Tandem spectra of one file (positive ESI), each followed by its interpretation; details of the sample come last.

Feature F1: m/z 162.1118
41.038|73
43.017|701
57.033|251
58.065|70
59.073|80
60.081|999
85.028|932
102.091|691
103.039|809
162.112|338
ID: The ion is C7H16NO3+. Eluted at 92 s.
Peak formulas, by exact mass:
  41.038 C3H5+ loss of C4H11NO3
  43.017 C2H3O+ loss of C5H13NO2
  57.033 C3H5O+ loss of C4H11NO2
  58.065 C3H8N+ loss of C4H8O3
  60.081 C3H10N+ loss of C4H6O3
  85.028 C4H5O2+ loss of C3H11NO
  102.091 C5H12NO+ loss of C2H4O2
  103.039 C4H7O3+ loss of C3H9N
  162.112 C7H16NO3+ (precursor)

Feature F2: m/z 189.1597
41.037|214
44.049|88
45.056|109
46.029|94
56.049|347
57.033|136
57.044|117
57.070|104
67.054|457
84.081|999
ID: Formula C9H20N2O2, ion [M+H]+. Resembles Nepsilon,nepsilon,nepsilon-trimethyllysine (C[N+](C)(C)CCCCC(N)C(=O)[O-]) but not peak for peak; possibly an isomer. Eluted at 87 s.
Peak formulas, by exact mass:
  41.037 C3H5+ loss of C6H16N2O2
  44.049 C2H6N+ loss of C7H15NO2
  56.049 C3H6N+ loss of C6H15NO2
  57.070 C4H9+ loss of C5H12N2O2
  67.054 C5H7+ loss of C4H14N2O2
  84.081 C5H10N+ loss of C4H11NO2

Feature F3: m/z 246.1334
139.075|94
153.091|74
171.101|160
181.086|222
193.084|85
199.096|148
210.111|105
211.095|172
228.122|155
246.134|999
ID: Tentative composition C11H20NO5+. Eluted at 145 s.
Peak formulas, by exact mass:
  139.075 C8H11O2+ loss of C3H9NO3
  153.091 C9H13O2+ loss of C2H7NO3
  171.101 C9H15O3+ loss of C2H5NO2
  181.086 C10H13O3+ loss of CH7NO2
  199.096 C10H15O4+ loss of CH5NO
  210.111 C11H16NO3+ loss of 2 H2O
  211.095 C11H15O4+ loss of H2O + NH3
  228.122 C11H18NO4+ loss of H2O
  246.134 C11H20NO5+ (precursor)

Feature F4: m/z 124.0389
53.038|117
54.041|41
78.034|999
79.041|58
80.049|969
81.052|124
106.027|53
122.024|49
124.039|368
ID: Putatively nicotinic acid (C6H5NO2, [M+H]+): c1ncccc1C(=O)O. Eluted at 108 s.
Peak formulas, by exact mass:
  53.038 C4H5+ loss of C2HNO2
  78.034 C5H4N+ loss of CH2O2
  80.049 C5H6N+ loss of CO2
  106.027 C6H4NO+ loss of H2O
  124.039 C6H6NO2+ (precursor)

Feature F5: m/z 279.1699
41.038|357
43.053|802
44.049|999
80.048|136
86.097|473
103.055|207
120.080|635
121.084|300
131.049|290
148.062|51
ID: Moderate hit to H-Leu-Phe-OH, CC(C)CC(N)C(=O)NC(Cc1ccccc1)C(=O)O; C15H22N2O3 as [M+H]+. The formula is firmer than the structure. Eluted at 248 s.
Peak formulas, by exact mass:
  41.038 C3H5+
  43.053 C3H7+
  44.049 C2H6N+
  86.097 C5H12N+ loss of C10H11NO3
  103.055 C8H7+ loss of C7H16N2O3
  120.080 C8H10N+ loss of C7H13NO3

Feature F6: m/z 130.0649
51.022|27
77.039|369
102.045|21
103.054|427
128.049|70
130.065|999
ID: The ion is C9H8N+. Possibly formed in the source. Eluted at 199 s.
Peak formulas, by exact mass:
  51.022 C4H3+ loss of C5H5N
  77.039 C6H5+ loss of C3H3N
  103.054 C8H7+ loss of HCN
  130.065 C9H8N+ (precursor)

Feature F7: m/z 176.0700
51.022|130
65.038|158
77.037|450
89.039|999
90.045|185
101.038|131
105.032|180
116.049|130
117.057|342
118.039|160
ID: The ion is C10H10NO2+. Eluted at 178 s.
Peak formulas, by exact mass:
  51.022 C4H3+ loss of C6H7NO2
  65.038 C5H5+ loss of C5H5NO2
  77.037 C6H5+ loss of C4H5NO2
  89.039 C7H5+ loss of C3H5NO2
  90.045 C7H6+•
  101.038 C8H5+ loss of C2H5NO2
  116.049 C8H6N+ loss of C2H4O2
  117.057 C8H7N+•

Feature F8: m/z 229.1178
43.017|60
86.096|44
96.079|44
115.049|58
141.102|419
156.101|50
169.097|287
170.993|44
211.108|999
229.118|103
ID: C10H17N2O4+; most likely C10H16N2O4 as [M+H]+. No structure assigned. Eluted at 185 s.
Possible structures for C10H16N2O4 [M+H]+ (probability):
  21% CC(C)CC1NC(=O)C(CC(=O)O)NC1=O
  4% 2-(5-butan-2-yl-3,6-dioxopiperazin-2-yl)acetic acid, CCC(C)C1NC(=O)C(CC(=O)O)NC1=O (in silico)
  75% something else
Peak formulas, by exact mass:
  43.017 C2H3O+ loss of C8H14N2O3
  86.096 C5H12N+ loss of C5H5NO4
  115.049 C4H7N2O2+ loss of C6H10O2
  141.102 C7H13N2O+ loss of C3H4O3
  156.101 C8H14NO2+ loss of C2H3NO2
  169.097 C8H13N2O2+ loss of C2H4O2
  211.108 C10H15N2O3+ loss of H2O
  229.118 C10H17N2O4+ (precursor)

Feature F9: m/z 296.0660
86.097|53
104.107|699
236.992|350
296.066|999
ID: Glycero-3-phosphocholine, C[N+](C)(C)CCOP(=O)([O-])OCC(O)CO; C8H20NO6P, [M+K]+. No standard was run. Class: Glycerophospholipids. Eluted at 90 s.
Possible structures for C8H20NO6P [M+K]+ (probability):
  95% Glycero-3-phosphocholine, C[N+](C)(C)CCOP(=O)([O-])OCC(O)CO
  5% something else
Peak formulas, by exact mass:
  86.097 C5H12N+
  104.107 C5H14NO+ choline
  236.992 C5H11KO6P+ (piece *CCOP(=O)([O-])OCC(O)CO)
  296.066 C8H20KNO6P+ (precursor)

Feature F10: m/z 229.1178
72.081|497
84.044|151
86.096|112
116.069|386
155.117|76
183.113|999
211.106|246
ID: C10H17N2O4+; most likely C10H16N2O4 as [M+H]+. No structure assigned. Eluted at 156 s.
Possible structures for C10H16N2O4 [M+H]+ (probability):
  30% Pyroglutamylvaline, CC(C)C(NC(=O)C1CCC(=O)N1)C(=O)O
  11% 3-(3,6-dioxo-5-propan-2-ylpiperazin-2-yl)propanoic acid, CC(C)C1NC(=O)C(CCC(=O)O)NC1=O
  59% something else
Peak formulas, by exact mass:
  72.081 C4H10N+ loss of C6H7NO4
  84.044 C4H6NO+ loss of C6H11NO3
  86.096 C5H12N+ loss of C5H5NO4
  116.069 C5H10NO2+ loss of C5H7NO2
  155.117 C8H15N2O+ loss of C2H2O3
  183.113 C9H15N2O2+ loss of CH2O2
  211.106 C10H15N2O3+ loss of H2O

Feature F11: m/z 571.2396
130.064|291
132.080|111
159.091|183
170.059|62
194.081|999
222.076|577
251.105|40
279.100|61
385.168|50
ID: C28H35N4O9+; most likely C28H34N4O9 as [M+H]+. No structure assigned. Eluted at 250 s.
Possible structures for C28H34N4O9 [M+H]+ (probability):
  50% TMC-2A, COc1c(O)cc2c(c1O)CN(C(=O)C(N)Cc1c[nH]c3ccccc13)C(C(=O)NC(CC(CO)CO)C(=O)O)C2
  4% COc1cc2c(c(O)c1O)CC(C(=O)NC(CC(CO)CO)C(=O)O)N(C(=O)C(N)Cc1c[nH]c3ccccc13)C2 (in silico)
  46% something else
Peak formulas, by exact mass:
  130.064 C9H8N+
  132.080 C9H10N+
  159.091 C10H11N2+
  170.059 C11H8NO+
  194.081 C10H12NO3+
  222.076 C11H12NO4+

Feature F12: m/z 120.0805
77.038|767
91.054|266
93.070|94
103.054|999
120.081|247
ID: The ion is C8H10N+. Eluted at 136 s.
Peak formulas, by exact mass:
  77.038 C6H5+ loss of C2H5N
  91.054 C7H7+ loss of CH3N
  93.070 C7H9+ loss of HCN
  103.054 C8H7+ loss of NH3
  120.081 C8H10N+ (precursor)

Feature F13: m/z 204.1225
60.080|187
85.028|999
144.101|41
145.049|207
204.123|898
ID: The ion is C9H18NO4+. Class: Carboxylic acids and derivatives. Eluted at 97 s.
Peak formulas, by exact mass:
  60.080 C3H10N+ loss of C6H8O4
  85.028 C4H5O2+ loss of C5H13NO2
  144.101 C7H14NO2+ loss of C2H4O2
  145.049 C6H9O4+ loss of C3H9N
  204.123 C9H18NO4+ (precursor)

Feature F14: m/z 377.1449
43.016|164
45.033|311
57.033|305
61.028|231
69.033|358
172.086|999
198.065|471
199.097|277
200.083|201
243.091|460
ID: Level 3: C17H20N4O6 | [M+H]+ | Riboflavin or isomer | Cc1cc2nc3c(=O)[nH]c(=O)nc-3n(CC(O)C(O)C(O)CO)c2cc1C. Eluted at 228 s.
Peak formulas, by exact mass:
  45.033 C2H5O+
  57.033 C3H5O+
  61.028 C2H5O2+
  69.033 C4H5O+
  172.086 C10H10N3+
  198.065 C11H8N3O+ loss of C6H13NO5
  200.083 C13H12O2+•

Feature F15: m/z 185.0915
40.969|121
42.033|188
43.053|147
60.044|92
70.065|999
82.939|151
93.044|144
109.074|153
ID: C8H13N2O3+; most likely C8H12N2O3 as [M+H]+. No structure assigned. Eluted at 125 s.
Peak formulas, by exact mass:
  42.033 C2H4N+ loss of C6H9NO3
  60.044 C2H6NO+ loss of C6H7NO2
  70.065 C4H8N+ loss of C4H5NO3
  93.044 C5H5N2+ loss of C3H8O3

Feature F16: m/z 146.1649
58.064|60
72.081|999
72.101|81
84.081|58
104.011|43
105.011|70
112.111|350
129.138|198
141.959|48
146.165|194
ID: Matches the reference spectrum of spermidine. Formula C7H19N3, ion [M+H]+, structure C(CCCN)NCCCN. Eluted at 78 s.
Peak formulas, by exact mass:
  72.081 C4H10N+ (piece *CCCCN)
  129.138 C7H17N2+ loss of NH3
  146.165 C7H20N3+ (precursor)

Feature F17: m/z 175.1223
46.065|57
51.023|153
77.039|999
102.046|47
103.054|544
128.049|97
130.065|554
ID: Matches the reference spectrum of Gramine. Formula C11H14N2, ion [M+H]+, structure CN(C)Cc1c[nH]c2ccccc12. Eluted at 201 s.
Peak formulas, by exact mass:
  46.065 C2H8N+ loss of C9H7N
  51.023 C4H3+ loss of C7H12N2
  77.039 C6H5+ phenyl
  103.054 C8H7+ loss of C3H8N2
  130.065 C9H8N+ indolylmethyl (quinolinium)

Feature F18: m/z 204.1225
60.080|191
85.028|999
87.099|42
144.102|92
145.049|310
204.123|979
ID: The ion is C9H18NO4+. Eluted at 123 s.
Peak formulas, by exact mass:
  60.080 C3H10N+ loss of C6H8O4
  85.028 C4H5O2+ loss of C5H13NO2
  144.102 C7H14NO2+ loss of C2H4O2
  145.049 C6H9O4+ loss of C3H9N
  204.123 C9H18NO4+ (precursor)

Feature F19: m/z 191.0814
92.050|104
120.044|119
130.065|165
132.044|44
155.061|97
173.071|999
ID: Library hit: 2-[(1S)-1-hydroxyethyl]-1H-quinazolin-4-one; C10H10N2O2; [M+H]+; CC(O)c1nc(=O)c2ccccc2[nH]1. Eluted at 239 s.
Peak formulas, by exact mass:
  92.050 C6H6N+ loss of C4H5NO2
  120.044 C7H6NO+ loss of C3H5NO
  130.065 C9H8N+ loss of CH3NO2
  132.044 C8H6NO+ loss of C2H5NO
  155.061 C10H7N2+ loss of 2 H2O
  173.071 C10H9N2O+ loss of H2O

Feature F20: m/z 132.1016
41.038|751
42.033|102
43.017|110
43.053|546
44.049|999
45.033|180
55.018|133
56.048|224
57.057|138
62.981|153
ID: C6H14NO2+; most likely C6H13NO2 as [M+H]+. No structure assigned. Eluted at 122 s.
Possible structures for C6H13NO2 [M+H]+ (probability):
  40% Leucine, CC(C)CC(N)C(=O)O
  20% Isoleucine, CCC(C)C(N)C(=O)O
  40% something else
Peak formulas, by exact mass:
  41.038 C3H5+ loss of C3H9NO2
  42.033 C2H4N+ loss of C4H10O2
  43.017 C2H3O+ loss of C4H11NO
  43.053 C3H7+ loss of C3H7NO2
  44.049 C2H6N+ loss of C4H8O2
  45.033 C2H5O+ loss of C4H9NO
  55.018 C3H3O+ loss of C3H11NO
  56.048 C3H6N+ loss of C3H8O2

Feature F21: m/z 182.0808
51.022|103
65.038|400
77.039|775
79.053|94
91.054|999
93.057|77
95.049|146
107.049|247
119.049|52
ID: The ion is C9H12NO3+. Eluted at 98 s.
Peak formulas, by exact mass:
  51.022 C4H3+ loss of C5H9NO3
  65.038 C5H5+ loss of C4H7NO3
  77.039 C6H5+ loss of C3H7NO3
  79.053 C6H7+ loss of C3H5NO3
  91.054 C7H7+ loss of C2H5NO3
  95.049 C6H7O+ loss of C3H5NO2
  107.049 C7H7O+ loss of C2H5NO2
  119.049 C8H7O+ loss of CH5NO2

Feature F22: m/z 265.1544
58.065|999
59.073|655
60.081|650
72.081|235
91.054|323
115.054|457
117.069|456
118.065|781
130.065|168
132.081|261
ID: The ion is C14H21N2O3+. Eluted at 203 s.
Possible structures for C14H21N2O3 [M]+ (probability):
  22% C[N+](C)(C)CC(=O)NC(Cc1ccccc1)C(=O)O (in silico)
  78% something else
Peak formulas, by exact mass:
  58.065 C3H8N+
  60.081 C3H10N+
  72.081 C4H10N+ loss of C10H11NO3
  91.054 C7H7+ loss of C7H14N2O3
  115.054 C9H7+ loss of C5H14N2O3
  117.069 C9H9+ loss of C5H12N2O3
  118.065 C8H8N+ loss of C6H13NO3
  130.065 C9H8N+ loss of C5H13NO3
  132.081 C9H10N+ loss of C5H11NO3

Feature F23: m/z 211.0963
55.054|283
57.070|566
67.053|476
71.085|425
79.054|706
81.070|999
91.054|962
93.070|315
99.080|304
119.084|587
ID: C11H15O4+; most likely C11H14O4 as [M+H]+. No structure assigned. Eluted at 257 s.
Possible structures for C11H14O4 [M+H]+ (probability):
  7% 5-hexanoylfuran-2-carboxylic acid, CCCCCC(=O)c1ccc(C(=O)O)o1
  4% 2-Oxo-6-Pentyl-2H-Pyran-3-Carboxylic Acid, CCCCCc1ccc(C(=O)O)c(=O)o1
  4% 5-(4-methylpentanoyl)furan-2-carboxylic acid, CC(C)CCC(=O)c1ccc(C(=O)O)o1
  85% something else
Peak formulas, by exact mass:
  55.054 C4H7+ loss of C7H8O4
  57.070 C4H9+ loss of C7H6O4
  67.053 C5H7+ loss of C6H8O4
  71.085 C5H11+ loss of C6H4O4
  79.054 C6H7+ loss of C5H8O4
  81.070 C6H9+ loss of C5H6O4
  91.054 C7H7+ loss of C4H8O4
  93.070 C7H9+ loss of C4H6O4
  99.080 C6H11O+ loss of C5H4O3

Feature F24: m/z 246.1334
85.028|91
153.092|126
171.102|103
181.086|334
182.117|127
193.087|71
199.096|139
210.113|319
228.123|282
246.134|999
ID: C11H20NO5+; most likely C11H19NO5 as [M+H]+. No structure assigned. Eluted at 203 s.
Peak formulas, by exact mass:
  85.028 C4H5O2+ loss of C7H15NO3
  153.092 C9H13O2+ loss of C2H7NO3
  171.102 C9H15O3+ loss of C2H5NO2
  181.086 C10H13O3+ loss of CH7NO2
  182.117 C10H16NO2+ loss of CH2O2 + H2O
  193.087 C11H13O3+ loss of 2 H2O + NH3
  199.096 C10H15O4+ loss of CH5NO
  210.113 C11H16NO3+ loss of 2 H2O
  228.123 C11H18NO4+ loss of H2O
  246.134 C11H20NO5+ (precursor)

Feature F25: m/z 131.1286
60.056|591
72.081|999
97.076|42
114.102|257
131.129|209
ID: Agmatine, N=C(N)NCCCCN; C5H14N4, [M+H]+. No standard was run. Eluted at 83 s.
Possible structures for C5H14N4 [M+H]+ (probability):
  94% Agmatine, N=C(N)NCCCCN
  6% something else
Peak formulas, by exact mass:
  72.081 C4H10N+ (piece *CCCCN)
  114.102 C5H12N3+ loss of NH3
  131.129 C5H15N4+ (precursor)

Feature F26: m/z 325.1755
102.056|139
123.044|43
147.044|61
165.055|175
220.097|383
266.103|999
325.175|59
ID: C16H25N2O5+; most likely C16H25N2O5 as [M]+. No structure assigned. Eluted at 128 s.
Possible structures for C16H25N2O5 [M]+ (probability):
  22% C[N+](C)(C)CC(O)CC(=O)NC(Cc1ccc(O)cc1)C(=O)O (in silico)
  78% something else
Peak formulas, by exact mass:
  102.056 C4H8NO2+
  123.044 C7H7O2+
  147.044 C9H7O2+ loss of C7H18N2O3
  165.055 C9H9O3+ loss of C7H16N2O2
  220.097 C12H14NO3+ loss of C4H11NO2
  266.103 C13H16NO5+ loss of C3H9N
  325.175 C16H25N2O5+ (precursor)

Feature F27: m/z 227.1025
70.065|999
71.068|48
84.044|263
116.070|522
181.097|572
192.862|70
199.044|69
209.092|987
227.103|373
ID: [M+H]+ of PyroGlu-Pro (C10H14N2O4); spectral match. O=C1CCC(C(=O)N2CCCC2C(=O)O)N1. Eluted at 152 s.
Peak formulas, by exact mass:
  70.065 C4H8N+ pyrrolinium (proline/pyrrolidine immonium)
  84.044 C4H6NO+ (piece *C1CCC(=O)N1)
  116.070 C5H10NO2+ loss of C5H5NO2
  181.097 C9H13N2O2+ loss of CH2O2
  209.092 C10H13N2O3+ loss of H2O
  227.103 C10H15N2O4+ (precursor)

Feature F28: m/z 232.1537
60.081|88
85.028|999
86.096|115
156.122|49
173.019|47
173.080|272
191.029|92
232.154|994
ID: Lipid: CAR 4:0 (C11H21NO4, [M+H]+). Eluted at 155 s.
Peak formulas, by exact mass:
  60.081 C3H10N+ loss of C8H12O4
  85.028 C4H5O2+ loss of C7H17NO2
  86.096 C5H12N+ loss of C6H10O4
  173.080 C8H13O4+ loss of C3H9N
  232.154 C11H22NO4+ (precursor)

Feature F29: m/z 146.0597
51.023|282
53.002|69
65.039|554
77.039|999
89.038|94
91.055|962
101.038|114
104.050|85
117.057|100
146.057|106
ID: The ion is C9H8NO+. Class: Quinolines and derivatives. Eluted at 182 s.
Peak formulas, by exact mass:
  51.023 C4H3+ loss of C5H5NO
  53.002 C3HO+ loss of C6H7N
  65.039 C5H5+ loss of C4H3NO
  77.039 C6H5+ loss of C3H3NO
  89.038 C7H5+ loss of C2H3NO
  91.055 C7H7+ loss of C2HNO
  101.038 C8H5+ loss of CH3NO
  104.050 C7H6N+ loss of C2H2O
  117.057 C8H7N+•

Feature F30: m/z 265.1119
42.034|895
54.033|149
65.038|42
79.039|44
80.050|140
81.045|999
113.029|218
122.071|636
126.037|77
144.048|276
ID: [M]+, C12H17N4OS, Cc1ncc(C[n+]2csc(CCO)c2C)c(=N)[nH]1, Thiamine [level 2]. Eluted at 86 s.
Peak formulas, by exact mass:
  42.034 C2H4N+
  54.033 C3H4N+
  65.038 C5H5+
  80.050 C5H6N+ loss of C7H11N3OS
  81.045 C4H5N2+ loss of C8H12N2OS
  122.071 C6H8N3+ (piece *Cc1cnc(C)[nH]c1=N)
  126.037 C6H8NS+ loss of C6H9N3O
  144.048 C6H10NOS+ loss of C6H7N3

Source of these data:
Organism or sample type: Aspergillus section Flavi
MS platform: Agilent Quadrupole Time-of-Flight LC/MS
Run details: extract: isopropanol:ethyl acetate (1:3) with 1% formic acid; material: agar culture plugs; time: 7 days; medium: Czapek yeast agar (CYA)
Study: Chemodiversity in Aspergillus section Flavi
